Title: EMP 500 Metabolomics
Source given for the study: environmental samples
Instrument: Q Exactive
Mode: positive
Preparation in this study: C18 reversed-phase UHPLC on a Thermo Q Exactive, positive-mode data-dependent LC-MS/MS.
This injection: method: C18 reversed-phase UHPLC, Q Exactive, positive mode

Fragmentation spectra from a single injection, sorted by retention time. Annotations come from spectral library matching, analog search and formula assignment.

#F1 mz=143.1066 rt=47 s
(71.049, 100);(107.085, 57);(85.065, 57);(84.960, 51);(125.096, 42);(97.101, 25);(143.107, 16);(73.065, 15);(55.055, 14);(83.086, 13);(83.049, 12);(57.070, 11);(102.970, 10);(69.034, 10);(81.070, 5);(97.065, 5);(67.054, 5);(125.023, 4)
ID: Composition C8H15O2+; not identified further. Estimated probability 1.00.
Annotated peaks: 55.055: C4H7+; 57.070: C4H9+; 67.054: C5H7+; 69.034: C4H5O+; 71.049: C4H7O+; 73.065: C4H9O+; 81.070: C6H9+; 83.049: C5H7O+; 83.086: C6H11+; 85.065: C5H9O+; 97.065: C6H9O+; 97.101: C7H13+; 107.085: C8H11+; 125.096: C8H13O+; 143.107: precursor

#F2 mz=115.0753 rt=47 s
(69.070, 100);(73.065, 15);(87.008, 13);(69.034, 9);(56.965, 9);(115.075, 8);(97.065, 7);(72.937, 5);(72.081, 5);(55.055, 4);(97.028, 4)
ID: Ion C6H11O2+, likely [M+H]+ of C6H10O2; structure open. Likely class: Lactones. Estimated probability 0.95.
Annotated peaks: 55.055: C4H7+; 69.034: C4H5O+; 69.070: C5H9+; 73.065: C4H9O+; 97.065: C6H9O+; 115.075: precursor

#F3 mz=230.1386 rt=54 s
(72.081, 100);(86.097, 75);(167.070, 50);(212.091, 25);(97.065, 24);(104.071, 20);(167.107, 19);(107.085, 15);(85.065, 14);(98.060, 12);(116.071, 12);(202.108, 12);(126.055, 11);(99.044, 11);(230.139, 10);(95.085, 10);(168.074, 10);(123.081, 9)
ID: Composition C11H20NO4+; not identified further. Estimated probability 1.00.
Possible structures for C11H19NO4 [M+H]+ (probability): 3-methyl-2-(5-oxohexanoylamino)butanoic acid, CC(=O)CCCC(=O)NC(C(=O)O)C(C)C (26%); 4-methyl-2-(4-oxopentanoylamino)pentanoic acid, CC(=O)CCC(=O)NC(CC(C)C)C(=O)O (4%); CCC(C)C(=O)C(=O)NC(C(=O)O)C(C)C (in silico) (4%); something else (66%)
Annotated peaks: 72.081: C4H10N+; 85.065: C5H9O+; 86.097: C5H12N+; 95.085: C7H11+; 97.065: C6H9O+; 98.060: C5H8NO+; 99.044: C5H7O2+; 104.071: C4H10NO2+; 107.085: C8H11+; 116.071: C5H10NO2+; 123.081: C8H11O+; 126.055: C6H8NO2+; 167.070: C9H11O3+; 167.107: C10H15O2+; 202.108: C9H16NO4+; 230.139: precursor

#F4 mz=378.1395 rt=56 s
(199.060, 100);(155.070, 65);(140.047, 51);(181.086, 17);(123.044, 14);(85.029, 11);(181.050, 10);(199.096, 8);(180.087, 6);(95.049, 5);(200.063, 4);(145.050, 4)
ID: [M+NH4]+ of C15H20O10: Glucosyringic acid, COc1cc(C(=O)O)cc(OC)c1OC1OC(CO)C(O)C(O)C1O, or an isomer much like it. Likely class: Tannins. Estimated probability 0.94.
Possible structures for C15H20O10 [M+NH4]+ (probability): Glucosyringic acid, COc1cc(C(=O)O)cc(OC)c1OC1OC(CO)C(O)C(O)C1O (40%); Benzoic acid + 1O, 2MeO, O-Hex, COc1cc(C(=O)OC2OC(CO)C(O)C(O)C2O)cc(OC)c1O (12%); something else (48%)
Annotated peaks: 85.029: C4H5O2+; 95.049: C6H7O+; 123.044: C7H7O2+; 140.047: C7H8O3+•; 145.050: C6H9O4+; 155.070: C8H11O3+; 180.087: C6H14NO5+; 181.050: C9H9O4+; 181.086: C10H13O3+; 199.060: C9H11O5+; 199.096: C10H15O4+

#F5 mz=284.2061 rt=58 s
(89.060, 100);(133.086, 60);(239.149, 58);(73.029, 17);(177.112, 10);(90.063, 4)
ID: Ion C12H30NO6+, likely [M+NH4]+ of C12H26O6; structure open. Likely class: Organooxygen compounds. Estimated probability 0.92.
Possible structures for C12H26O6 [M+NH4]+ (probability): 3,6,9,12,15-Pentaoxaheptadecan-1-ol, CCOCCOCCOCCOCCOCCO (54%); something else (46%)
Annotated peaks: 73.029: C3H5O2+; 89.060: C4H9O2+; 133.086: C6H13O3+; 239.149: C10H23O6+

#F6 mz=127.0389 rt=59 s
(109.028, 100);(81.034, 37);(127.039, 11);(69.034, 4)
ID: Composition C6H7O3+; not identified further. Estimated probability 1.00.
Annotated peaks: 69.034: C4H5O+; 81.034: C5H5O+; 109.028: C6H5O2+; 127.039: precursor

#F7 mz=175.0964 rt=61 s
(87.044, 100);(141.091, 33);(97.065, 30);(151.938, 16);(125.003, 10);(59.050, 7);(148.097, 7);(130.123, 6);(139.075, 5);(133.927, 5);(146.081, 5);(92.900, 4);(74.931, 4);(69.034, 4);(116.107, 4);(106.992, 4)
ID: Composition C8H15O4+; not identified further. Possibly formed in the source. Estimated probability 0.99.
Annotated peaks: 59.050: C3H7O+; 69.034: C4H5O+; 87.044: C4H7O2+; 97.065: C6H9O+; 139.075: C8H11O2+

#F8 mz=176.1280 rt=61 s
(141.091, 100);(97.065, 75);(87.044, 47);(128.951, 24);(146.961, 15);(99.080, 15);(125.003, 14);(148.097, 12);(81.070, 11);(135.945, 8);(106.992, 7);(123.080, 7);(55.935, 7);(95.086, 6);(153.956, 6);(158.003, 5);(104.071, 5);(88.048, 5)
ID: Ion C8H18NO3+, likely [M+NH4]+ of C8H14O3; structure open. Estimated probability 0.94.
Possible structures for C8H14O3 [M+NH4]+ (probability): 5-ethyl-5-[(1R)-1-hydroxyethyl]oxolan-2-one, CCC1(C(C)O)CCC(=O)O1 (5%); 4-ethyl-5-oxohexanoic acid, CCC(CCC(=O)O)C(C)=O (5%); 6-(1-hydroxyethyl)-5-methyloxan-2-one, CC(O)C1OC(=O)CCC1C (4%); something else (86%)
Annotated peaks: 81.070: C6H9+; 87.044: C4H7O2+; 95.086: C7H11+; 97.065: C6H9O+; 99.080: C6H11O+; 123.080: C8H11O+; 141.091: C8H13O2+

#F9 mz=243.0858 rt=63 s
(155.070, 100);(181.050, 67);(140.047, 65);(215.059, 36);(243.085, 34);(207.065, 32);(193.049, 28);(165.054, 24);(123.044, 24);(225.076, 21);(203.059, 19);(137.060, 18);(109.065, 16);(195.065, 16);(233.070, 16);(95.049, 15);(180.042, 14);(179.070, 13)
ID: Ion C11H15O6+, likely [M+H]+ of C11H14O6; structure open. Likely class: Organooxygen compounds. Estimated probability 0.97.
Possible structures for C11H14O6 [M+H]+ (probability): 2,3-dihydroxy-1-(4-hydroxy-3,5-dimethoxyphenyl)propan-1-one, COc1cc(C(=O)C(O)CO)cc(OC)c1O (48%); methyl 2-hydroxy-2-(4-hydroxy-3,5-dimethoxyphenyl)acetate, COC(=O)C(O)c1cc(OC)c(O)c(OC)c1 (4%); something else (48%)
Annotated peaks: 95.049: C6H7O+; 109.065: C7H9O+; 123.044: C7H7O2+; 137.060: C8H9O2+; 140.047: C7H8O3+•; 155.070: C8H11O3+; 165.054: C9H9O3+; 179.070: C10H11O3+; 180.042: C9H8O4+•; 181.050: C9H9O4+; 193.049: C10H9O4+; 195.065: C10H11O4+; 207.065: C11H11O4+; 225.076: C11H13O5+; 243.085: precursor

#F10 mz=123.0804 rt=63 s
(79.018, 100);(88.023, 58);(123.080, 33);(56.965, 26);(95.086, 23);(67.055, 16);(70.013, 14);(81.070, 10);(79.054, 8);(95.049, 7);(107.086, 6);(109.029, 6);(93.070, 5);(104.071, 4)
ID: Ion C8H11O+, likely [M+H]+ of C8H10O; structure open. Estimated probability 0.96.
Annotated peaks: 67.055: C5H7+; 79.018: C5H3O+; 79.054: C6H7+; 81.070: C6H9+; 93.070: C7H9+; 95.049: C6H7O+; 95.086: C7H11+; 123.080: precursor

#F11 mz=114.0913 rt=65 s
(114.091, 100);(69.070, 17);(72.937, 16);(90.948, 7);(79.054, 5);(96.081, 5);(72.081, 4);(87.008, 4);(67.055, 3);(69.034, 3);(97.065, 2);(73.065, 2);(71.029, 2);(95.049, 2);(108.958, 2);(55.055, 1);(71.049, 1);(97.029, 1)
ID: Composition C6H12NO+; not identified further. Estimated probability 1.00.
Annotated peaks: 55.055: C4H7+; 67.055: C5H7+; 69.034: C4H5O+; 69.070: C5H9+; 71.049: C4H7O+; 72.081: C4H10N+; 73.065: C4H9O+; 79.054: C6H7+; 96.081: C6H10N+; 97.065: C6H9O+; 114.091: precursor

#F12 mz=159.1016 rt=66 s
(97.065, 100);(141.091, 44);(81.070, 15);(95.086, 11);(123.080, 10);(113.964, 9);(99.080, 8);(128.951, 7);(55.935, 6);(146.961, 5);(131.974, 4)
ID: Ion C8H15O3+, likely [M+H]+ of C8H14O3; structure open. Estimated probability 0.94.
Annotated peaks: 81.070: C6H9+; 95.086: C7H11+; 97.065: C6H9O+; 99.080: C6H11O+; 123.080: C8H11O+; 141.091: C8H13O2+

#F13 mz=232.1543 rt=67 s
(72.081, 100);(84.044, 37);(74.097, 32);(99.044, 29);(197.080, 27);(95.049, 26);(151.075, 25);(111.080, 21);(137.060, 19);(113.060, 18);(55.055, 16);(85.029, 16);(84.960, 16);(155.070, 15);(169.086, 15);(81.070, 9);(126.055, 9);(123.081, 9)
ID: Composition C11H22NO4+; not identified further. Estimated probability 1.00.
Annotated peaks: 55.055: C4H7+; 72.081: C4H10N+; 74.097: C4H12N+; 81.070: C6H9+; 84.044: C4H6NO+; 85.029: C4H5O2+; 95.049: C6H7O+; 99.044: C5H7O2+; 111.080: C7H11O+; 113.060: C6H9O2+; 123.081: C8H11O+; 126.055: C6H8NO2+; 137.060: C8H9O2+; 151.075: C9H11O2+; 155.070: C8H11O3+; 169.086: C9H13O3+

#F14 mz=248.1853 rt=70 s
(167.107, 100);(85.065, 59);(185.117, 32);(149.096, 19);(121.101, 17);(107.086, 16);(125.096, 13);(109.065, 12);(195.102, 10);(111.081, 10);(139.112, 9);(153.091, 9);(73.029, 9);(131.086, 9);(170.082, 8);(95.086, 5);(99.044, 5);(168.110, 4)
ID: Ion C12H26NO4+, likely [M+NH4]+ of C12H22O4; structure open. Estimated probability 0.94.
Annotated peaks: 73.029: C3H5O2+; 85.065: C5H9O+; 95.086: C7H11+; 99.044: C5H7O2+; 107.086: C8H11+; 109.065: C7H9O+; 111.081: C7H11O+; 121.101: C9H13+; 125.096: C8H13O+; 131.086: C10H11+; 139.112: C9H15O+; 149.096: C10H13O+; 153.091: C9H13O2+; 167.107: C10H15O2+; 185.117: C10H17O3+

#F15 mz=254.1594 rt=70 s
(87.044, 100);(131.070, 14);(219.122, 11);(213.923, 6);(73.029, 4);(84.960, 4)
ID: Ion C10H24NO6+, likely [M+NH4]+ of C10H20O6; structure open. Estimated probability 0.96.
Possible structures for C10H20O6 [M+NH4]+ (probability): O=CCOCCOCCOCCOCCO (7%); 2-[2-[2-(2-hydroxyethoxy)ethoxy]ethoxy]ethyl acetate, CC(=O)OCCOCCOCCOCCO (in silico) (3%); something else (90%)
Annotated peaks: 73.029: C3H5O2+; 87.044: C4H7O2+; 131.070: C6H11O3+; 219.122: C10H19O5+

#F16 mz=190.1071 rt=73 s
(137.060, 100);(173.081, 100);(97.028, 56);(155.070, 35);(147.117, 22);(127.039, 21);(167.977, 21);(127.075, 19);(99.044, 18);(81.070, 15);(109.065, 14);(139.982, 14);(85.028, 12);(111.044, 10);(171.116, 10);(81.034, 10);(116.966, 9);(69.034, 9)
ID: Ion C8H16NO4+, likely [M+NH4]+ of C8H12O4; structure open. Estimated probability 0.98.
Annotated peaks: 69.034: C4H5O+; 81.034: C5H5O+; 81.070: C6H9+; 85.028: C4H5O2+; 97.028: C5H5O2+; 99.044: C5H7O2+; 109.065: C7H9O+; 111.044: C6H7O2+; 127.039: C6H7O3+; 127.075: C7H11O2+; 137.060: C8H9O2+; 155.070: C8H11O3+; 173.081: C8H13O4+

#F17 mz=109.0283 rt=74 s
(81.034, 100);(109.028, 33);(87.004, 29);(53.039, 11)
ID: Composition C6H5O2+; not identified further. Estimated probability 1.00.
Possible structures (probability): 1,4-benzoquinone, O=C1C=CC(=O)C=C1 as [M+H]+ (27%); 5-Hydroxymethyl-2-furancarboxaldehyde, O=Cc1ccc(CO)o1 as [M+H-H2O]+ (10%); 1,2-Benzoquinone, O=C1C=CC=CC1=O as [M+H]+ (6%); something else (57%)
Annotated peaks: 53.039: C4H5+; 81.034: C5H5O+; 109.028: precursor

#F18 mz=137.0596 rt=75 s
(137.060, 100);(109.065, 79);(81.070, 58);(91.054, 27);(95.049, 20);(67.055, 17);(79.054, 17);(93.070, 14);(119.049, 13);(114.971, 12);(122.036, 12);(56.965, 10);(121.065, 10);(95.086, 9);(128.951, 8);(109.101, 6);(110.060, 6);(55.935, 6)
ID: Composition C8H9O2+; not identified further. Possibly formed in the source. Estimated probability 1.00.
Annotated peaks: 67.055: C5H7+; 79.054: C6H7+; 81.070: C6H9+; 91.054: C7H7+; 93.070: C7H9+; 95.049: C6H7O+; 109.065: C7H9O+; 119.049: C8H7O+; 122.036: C7H6O2+•; 137.060: precursor

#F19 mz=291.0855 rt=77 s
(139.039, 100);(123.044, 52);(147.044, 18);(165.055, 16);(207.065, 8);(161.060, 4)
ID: Level 2: epicatechin | C15H14O6 | [M+H]+ | c1(C2Oc3cc(O)cc(O)c3CC2O)ccc(O)c(O)c1 Ambiguous: 3`,4,4`,5,7-Pentahydroxyflavan (Oc1cc(O)c2c(c1)OC(c1ccc(O)c(O)c1)CC2O) fits too.
Annotated peaks: 123.044: C7H7O2+; 139.039: C7H7O3+; 147.044: C9H7O2+; 161.060: C10H9O2+; 165.055: C9H9O3+; 207.065: C11H11O4+

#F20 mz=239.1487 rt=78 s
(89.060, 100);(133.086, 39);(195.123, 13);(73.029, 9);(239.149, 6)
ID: Composition C10H23O6+; not identified further. Likely class: Organooxygen compounds. Possibly formed in the source. Estimated probability 1.00.
Annotated peaks: 73.029: C3H5O2+; 89.060: C4H9O2+; 133.086: C6H13O3+; 195.123: C8H19O5+; 239.149: precursor
